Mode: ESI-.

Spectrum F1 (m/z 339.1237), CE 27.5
119.0504 100 C8H7O-
120.0536 5
130.0424 4
133.0659 2
145.0660 6 C10H9O-
175.0767 2
189.0562 5 C11H9O3-
219.0664 28 C12H11O4-
220.0694 2
237.0767 9 C12H13O5-
339.1240 57 precursor
ID: The ion is C20H19O5-. (p = 1.00).

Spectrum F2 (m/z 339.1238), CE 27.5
63.0239 3 C5H3-
65.0033 9 C4HO-
93.0347 7 C6H5O-
109.0660 5 C7H9O-
119.0504 78 C8H7O-
120.0538 3
133.0661 21 C9H9O-
151.0766 9 C9H11O2-
175.0764 8 C11H11O2-
176.0115 7
219.0663 53 C12H11O4-
220.0689 5
245.0819 3 C14H13O4- (C6H6O lost)
339.1239 100 precursor
ID: The ion is C20H19O5-. (p = 1.00).

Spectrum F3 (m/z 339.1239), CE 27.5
91.0191 8
109.0296 6 C6H5O2-
119.0504 61 C8H7O-
120.0537 3
133.0660 3 C9H9O-
135.0090 17
148.0167 4
153.0196 3 C7H5O4-
197.0605 3 C13H9O2-
203.1079 2 C13H15O2-
223.0767 8 C15H11O2-
225.0559 7 C14H9O3-
267.0664 16 C16H11O4- (C4H8O lost)
339.1238 100 precursor
ID: Ion C20H19O5-, likely [M-H]- of C20H20O5; structure open. (p = 1.00).
Chance of each structure for C20H20O5 [M-H]-: CC1(C)Oc2ccc(C3CC(=O)c4ccc(O)cc4O3)cc2CC1O 0.33 | none of these 0.67

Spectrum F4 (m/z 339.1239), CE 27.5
65.0033 7 C4HO-
93.0347 4 C6H5O-
109.0660 3 C7H9O-
119.0504 51 C8H7O-
120.0541 3
133.0662 15 C9H9O-
151.0767 5 C9H11O2-
175.0762 5 C11H11O2-
176.0118 4
187.0402 2
219.0665 40 C12H11O4-
220.0694 4
233.0820 2 C13H13O4-
339.1241 100 precursor
ID: The ion is C20H19O5-. (p = 1.00).

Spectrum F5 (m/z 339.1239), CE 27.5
91.0190 23
133.0661 100 C9H9O-
134.0695 5
135.0090 43
153.0196 12 C7H5O4-
185.0974 5 C13H13O-
203.1079 13 C13H15O2-
269.0821 7 C16H13O4- (C4H6O lost)
339.1237 45 precursor
ID: Ion C20H19O5-, likely [M-H]- of C20H20O5; structure open. (p = 1.00).

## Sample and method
Study organism: Rhynchosia volubilis
Acquired on: Q Exactive
Study: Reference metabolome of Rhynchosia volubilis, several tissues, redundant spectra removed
